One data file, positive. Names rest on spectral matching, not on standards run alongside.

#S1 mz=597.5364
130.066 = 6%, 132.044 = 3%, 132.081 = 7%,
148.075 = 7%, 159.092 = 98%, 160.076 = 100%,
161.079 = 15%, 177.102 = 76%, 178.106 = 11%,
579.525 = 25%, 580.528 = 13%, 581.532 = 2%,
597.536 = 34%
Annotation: C39H69N2O2+; most likely C39H68N2O2 as [M+H]+. No structure assigned. Class: Indoles and derivatives. Estimated probability 0.97. tR 13.0 min.
Assigned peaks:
  m/z 130.066 C9H8N+
  m/z 132.081 C9H10N+
  m/z 159.092 C10H11N2+
  m/z 160.076 C10H10NO+
  m/z 177.102 C10H13N2O+
  m/z 579.525 C39H67N2O+ (loss of H2O)
  m/z 597.536 C39H69N2O2+ (precursor)
Ranked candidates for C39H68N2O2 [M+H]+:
  CCCCCCCCCCCCCCCCCCCCCCCCCCCCC(=O)NCCc1c[nH]c2ccc(O)cc12 (in silico), p=21%
  none of these, p=79%

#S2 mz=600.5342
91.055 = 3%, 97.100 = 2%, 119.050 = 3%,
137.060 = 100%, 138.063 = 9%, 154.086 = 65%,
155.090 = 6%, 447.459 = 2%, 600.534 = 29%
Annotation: The ion is C39H70NO3+. Estimated probability 1.00. tR 11.9 min.
Assigned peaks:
  m/z 137.060 C8H9O2+
  m/z 154.086 C8H12NO2+
  m/z 600.534 C39H70NO3+ (precursor)

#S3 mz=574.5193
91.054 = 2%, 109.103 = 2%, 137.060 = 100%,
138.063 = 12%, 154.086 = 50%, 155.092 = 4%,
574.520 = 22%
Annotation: C37H67NO3, [M+H]+, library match (level 2). SMILES CCCCCCCCCCCCCCCCCCCCCCCCCCCCC(=O)NCCc1ccc(O)c(O)c1 Chain, branch and double-bond positions are not determined. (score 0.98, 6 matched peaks). tR 11.9 min.
Assigned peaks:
  m/z 91.054 C7H7+
  m/z 137.060 C8H9O2+
  m/z 154.086 C8H12NO2+
  m/z 574.520 C37H68NO3+ (precursor)

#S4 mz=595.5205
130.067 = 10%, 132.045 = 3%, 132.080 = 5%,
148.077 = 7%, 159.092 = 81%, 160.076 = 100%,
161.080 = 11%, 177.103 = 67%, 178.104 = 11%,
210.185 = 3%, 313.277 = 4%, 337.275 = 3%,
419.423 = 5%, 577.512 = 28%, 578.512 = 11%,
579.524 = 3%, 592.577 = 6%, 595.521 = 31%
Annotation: C39H67N2O2+; most likely C39H66N2O2 as [M+H]+. No structure assigned. Estimated probability 0.93. tR 12.1 min.
Assigned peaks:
  m/z 130.067 C9H8N+
  m/z 148.077 C9H10NO+
  m/z 159.092 C10H11N2+
  m/z 160.076 C10H10NO+
  m/z 177.103 C10H13N2O+
  m/z 577.512 C39H65N2O+ (loss of H2O)
  m/z 595.521 C39H67N2O2+ (precursor)

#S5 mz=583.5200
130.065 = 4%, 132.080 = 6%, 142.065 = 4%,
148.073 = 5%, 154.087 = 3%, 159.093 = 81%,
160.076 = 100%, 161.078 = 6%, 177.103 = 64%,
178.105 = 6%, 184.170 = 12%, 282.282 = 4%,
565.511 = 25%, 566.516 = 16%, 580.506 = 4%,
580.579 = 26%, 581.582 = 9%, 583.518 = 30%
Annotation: Level 2: C38H66N2O2 | [M+H]+ | CCCCCCCCCCCCCCCCCCCCCCCCCCCC(=O)NCCc1c[nH]c2ccc(O)cc12 Chain, branch and double-bond positions are not determined. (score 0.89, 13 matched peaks). tR 12.5 min.
Assigned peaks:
  m/z 130.065 C9H8N+
  m/z 142.065 C10H8N+
  m/z 159.093 C10H11N2+
  m/z 160.076 C10H10NO+
  m/z 177.103 C10H13N2O+
  m/z 565.511 C38H65N2O+ (loss of H2O)
  m/z 583.518 C38H67N2O2+ (precursor)

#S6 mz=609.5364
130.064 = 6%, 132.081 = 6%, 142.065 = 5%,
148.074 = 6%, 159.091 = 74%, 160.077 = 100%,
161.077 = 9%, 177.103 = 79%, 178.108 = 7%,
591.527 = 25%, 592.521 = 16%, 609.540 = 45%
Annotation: C40H69N2O2+; most likely C40H68N2O2 as [M+H]+. No structure assigned. Estimated probability 0.96. tR 12.6 min.
Assigned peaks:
  m/z 132.081 C9H10N+
  m/z 142.065 C10H8N+
  m/z 160.077 C10H10NO+
  m/z 177.103 C10H13N2O+
  m/z 591.527 C40H67N2O+ (loss of H2O)
  m/z 609.540 C40H69N2O2+ (precursor)

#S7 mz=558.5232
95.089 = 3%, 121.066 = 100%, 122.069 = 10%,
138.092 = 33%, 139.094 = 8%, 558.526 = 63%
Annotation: The ion is C37H68NO2+. Class: Phenols. Estimated probability 1.00. tR 12.3 min.
Assigned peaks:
  m/z 121.066 C8H9O+
  m/z 138.092 C8H12NO+
  m/z 558.526 C37H68NO2+ (precursor)

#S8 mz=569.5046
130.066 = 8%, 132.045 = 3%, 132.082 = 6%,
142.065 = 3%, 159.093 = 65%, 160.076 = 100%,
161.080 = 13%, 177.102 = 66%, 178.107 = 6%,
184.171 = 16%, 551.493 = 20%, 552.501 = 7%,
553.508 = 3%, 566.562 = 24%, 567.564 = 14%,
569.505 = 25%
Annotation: C37H65N2O2+; most likely C37H64N2O2 as [M+H]+. No structure assigned. Estimated probability 0.99. tR 12.2 min.
Assigned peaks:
  m/z 130.066 C9H8N+
  m/z 132.082 C9H10N+
  m/z 159.093 C10H11N2+
  m/z 160.076 C10H10NO+
  m/z 177.102 C10H13N2O+
  m/z 184.171 C11H22NO+
  m/z 569.505 C37H65N2O2+ (precursor)
Ranked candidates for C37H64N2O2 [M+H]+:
  CCCCCCCCCCCCCCCCCCCCCCCCCCC(=O)NCCc1c[nH]c2ccc(O)cc12 (in silico), p=19%
  none of these, p=81%

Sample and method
Source given for the study: food metagenome
Instrument: maXis
Study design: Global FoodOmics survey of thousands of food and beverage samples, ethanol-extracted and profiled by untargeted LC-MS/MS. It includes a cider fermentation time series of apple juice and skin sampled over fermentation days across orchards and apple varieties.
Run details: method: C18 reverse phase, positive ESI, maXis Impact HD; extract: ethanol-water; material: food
Dataset: GFOP - Food - Plate1-26;28
